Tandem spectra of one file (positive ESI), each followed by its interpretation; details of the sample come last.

Scan(spectrum=1, z="1+", precursor=463.2352, peaks={141.018: (0.252, "C6H5O4+"), 159.030: (0.089, "C6H7O5+"), 191.109: 0.241, 192.107: 0.047, 193.115: 0.047, 205.124: (0.404, "C13H17O2+"), 206.133: 0.062, 217.122: (0.178, "C14H17O2+"), 231.136: (0.062, "C15H19O2+"), 245.155: (0.109, "C16H21O2+"), 287.201: (1.000, "C19H27O2+"), 288.208: 0.245, 367.145: 0.105, 463.234: (0.399, "precursor")})
Result: Ion formula C25H35O8+; adduct and structure open. RT = 3.8 min

Scan(spectrum=2, z="1+", precursor=286.1447, peaks={112.079: 0.029, 115.055: (0.026, "C9H7+"), 135.044: (0.072, "C8H7O2+"), 143.047: 0.026, 171.043: (0.025, "C11H7O2+"), 173.059: (0.040, "C11H9O2+ (*C=CC=Cc1ccc2c(c1)OCO2)"), 201.056: (0.526, "C12H9O3+ (*C(=O)C=CC=Cc1ccc2c(c1)OCO2)"), 202.060: 0.102, 286.145: (1.000, "precursor")})
Result: Neutral formula C17H19NO3 ([M+H]+); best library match Piperine, SMILES O=C(C=CC=Cc1ccc2c(c1)OCO2)N1CCCCC1. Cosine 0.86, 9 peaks. RT = 3.9 min

Scan(spectrum=3, z="1+", precursor=478.2941, peaks={88.022: 0.051, 137.096: (0.058, "C9H13O+"), 170.996: 0.054, 182.924: 0.065, 198.052: (0.062, "C5H13NO5P+"), 285.188: 0.061, 306.286: 0.076, 337.207: 0.054, 337.275: (1.000, "C21H37O3+"), 338.279: 0.219, 384.018: 0.060, 418.224: 0.095, 460.283: (0.216, "C23H43NO6P+"), 478.295: (0.420, "precursor")})
Result: Level 3: LPE 18:2 | C23H44NO7P | [M+H]+. RT = 4.2 min

Scan(spectrum=4, z="1+", precursor=663.4571, peaks={284.820: 0.054, 327.081: 0.052, 383.145: 0.146, 439.200: (0.250, "C26H32O4P+"), 495.266: (0.374, "C30H40O4P+"), 496.267: 0.065, 497.274: 0.063, 551.331: (0.346, "C34H48O4P+"), 552.327: 0.141, 553.343: 0.063, 607.391: (0.544, "C38H56O4P+"), 608.394: 0.223, 609.405: 0.049, 663.451: (1.000, "precursor")})
Result: [M+H]+ of Tris(2,4-di-tert-butylphenyl)phosphate (C42H63O4P); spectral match. CC(C)(C)c1ccc(OP(=O)(Oc2ccc(C(C)(C)C)cc2C(C)(C)C)Oc2ccc(C(C)(C)C)cc2C(C)(C)C)c(C(C)(C)C)c1. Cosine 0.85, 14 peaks. RT = 6.3 min

Scan(spectrum=5, z="1+", precursor=521.4214, peaks={111.117: (0.270, "C8H15+"), 129.055: (0.560, "C6H9O3+"), 223.169: (0.422, "C14H23O2+"), 361.276: (0.228, "C23H37O3+"), 375.366: (0.417, "C26H47O+"), 379.286: (0.376, "C23H39O4+"), 391.358: (0.407, "C26H47O2+"), 467.392: (0.334, "C32H51O2+"), 485.399: (0.267, "C32H53O3+"), 486.399: 0.254, 503.413: (0.650, "C32H55O4+"), 505.401: 0.272, 519.393: 0.326, 521.422: (1.000, "precursor")})
Result: Ion formula probably C32H57O5+. RT = 5.4 min

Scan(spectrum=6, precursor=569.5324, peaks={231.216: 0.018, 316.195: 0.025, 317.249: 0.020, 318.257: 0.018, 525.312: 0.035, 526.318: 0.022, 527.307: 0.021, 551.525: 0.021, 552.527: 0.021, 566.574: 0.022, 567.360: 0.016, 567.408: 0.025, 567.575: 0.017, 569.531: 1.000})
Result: No confident match or formula. RT = 5.4 min

Scan(spectrum=7, z="1+", precursor=663.4570, peaks={280.831: 0.068, 383.140: (0.099, "C22H24O4P+"), 439.198: 0.143, 439.223: 0.146, 495.264: (0.904, "C30H40O4P+"), 496.276: 0.139, 551.329: (0.662, "C34H48O4P+"), 552.336: 0.410, 553.335: 0.073, 607.390: (0.710, "C38H56O4P+"), 608.351: 0.090, 608.391: 0.429, 610.393: 0.075, 663.458: (1.000, "precursor")})
Result: [M+H]+ of C42H63O4P. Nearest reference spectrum Tris(2,4-di-tert-butylphenyl)phosphate, CC(C)(C)c1ccc(OP(=O)(Oc2ccc(C(C)(C)C)cc2C(C)(C)C)Oc2ccc(C(C)(C)C)cc2C(C)(C)C)c(C(C)(C)C)c1; the fit is partial, so an isomer is as likely. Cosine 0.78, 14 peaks. RT = 6.3 min

Scan(spectrum=8, z="1+", precursor=286.1451, peaks={84.080: (0.035, "C5H10N+"), 135.045: (0.045, "C8H7O2+"), 143.048: (0.032, "C10H7O+"), 151.096: 0.044, 171.043: (0.064, "C11H7O2+"), 201.055: (0.713, "C12H9O3+"), 202.057: 0.046, 286.146: (1.000, "precursor")})
Result: Ion formula C17H20NO3+; adduct and structure open. Likely class: Benzodioxoles. RT = 3.9 min

Scan(spectrum=9, z="1+", precursor=480.3104, peaks={173.118: (0.111, "C9H17O3+"), 198.071: 0.158, 305.225: (0.181, "C16H34O3P+"), 332.918: 0.122, 339.289: (1.000, "C21H39O3+"), 340.191: (0.172, "C14H31NO6P+"), 340.293: 0.403, 341.300: 0.131, 419.106: 0.147, 460.772: 0.122, 462.299: (0.111, "C23H45NO6P+"), 477.284: 0.164, 477.313: 0.139, 480.313: (0.558, "precursor")})
Result: Level 3: LPE 18:1 | C23H46NO7P | [M+H]+. Double-bond position and branching are not determined. RT = 4.4 min

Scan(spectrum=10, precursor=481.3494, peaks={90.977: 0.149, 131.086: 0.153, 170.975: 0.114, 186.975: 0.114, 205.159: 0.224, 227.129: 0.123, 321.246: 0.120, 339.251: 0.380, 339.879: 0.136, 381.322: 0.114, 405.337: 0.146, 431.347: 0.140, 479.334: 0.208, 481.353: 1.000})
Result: No annotation. RT = 5.0 min

Scan(spectrum=11, z="1+", precursor=338.3428, peaks={81.069: (0.044, "C6H9+"), 83.085: (0.040, "C6H11+"), 97.101: (0.043, "C7H13+"), 100.075: (0.046, "C5H10NO+"), 111.118: (0.036, "C8H15+"), 128.108: (0.040, "C7H14NO+"), 135.118: (0.045, "C10H15+"), 149.133: (0.042, "C11H17+"), 156.139: (0.038, "C9H18NO+"), 303.306: (0.133, "C22H39+"), 304.310: 0.046, 321.317: (0.159, "C22H41O+"), 322.319: 0.059, 338.343: (1.000, "precursor")})
Result: [M+H]+ of FA 22:1 amide, C22H43NO. RT = 5.9 min

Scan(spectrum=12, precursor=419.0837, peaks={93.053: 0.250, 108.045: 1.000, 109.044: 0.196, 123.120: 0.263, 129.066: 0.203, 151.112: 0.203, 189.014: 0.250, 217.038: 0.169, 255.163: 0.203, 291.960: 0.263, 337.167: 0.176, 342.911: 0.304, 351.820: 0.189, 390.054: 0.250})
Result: Unassigned. RT = 5.6 min

Scan(spectrum=13, z="1+", precursor=478.2939, peaks={95.084: (0.060, "C7H11+"), 109.099: 0.060, 137.097: (0.060, "C9H13O+"), 182.131: 0.069, 194.082: (0.071, "C10H12NO3+"), 198.059: 0.072, 249.182: (0.072, "C16H25O2+"), 286.884: 0.059, 299.142: 0.103, 337.272: (1.000, "C21H37O3+"), 338.280: (0.419, "C17H41NO3P+"), 409.736: 0.065, 419.312: 0.067, 455.282: 0.060})
Result: Level 3: LPE 18:2 | C23H44NO7P | [M+H]+. RT = 4.1 min

Scan(spectrum=14, z="1+", precursor=480.3092, peaks={132.985: 0.112, 284.813: 0.100, 307.213: 0.109, 322.381: 0.109, 339.291: (1.000, "C21H39O3+"), 340.296: 0.163, 355.102: 0.129, 422.773: 0.103, 460.997: 0.109, 461.334: 0.112, 477.322: 0.264, 477.452: 0.106, 478.318: 0.367, 480.302: 0.106})
Result: Level 3: LPE 18:1 | C23H46NO7P | [M+H]+. RT = 4.4 min

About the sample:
Sample origin: Homo sapiens
Acquired on: maXis
Study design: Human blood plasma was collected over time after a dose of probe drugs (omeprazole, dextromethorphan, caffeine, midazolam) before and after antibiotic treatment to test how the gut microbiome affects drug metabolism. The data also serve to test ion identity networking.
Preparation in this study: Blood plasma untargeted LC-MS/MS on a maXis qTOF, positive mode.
Material: blood plasma
Clinical group: before antibiotics
Time: 005 min after dosing
Method: LC-MS/MS positive mode maXis
Treatment: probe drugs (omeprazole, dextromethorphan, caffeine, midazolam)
Data set: INN - Drug Metabolism Blood
MassIVE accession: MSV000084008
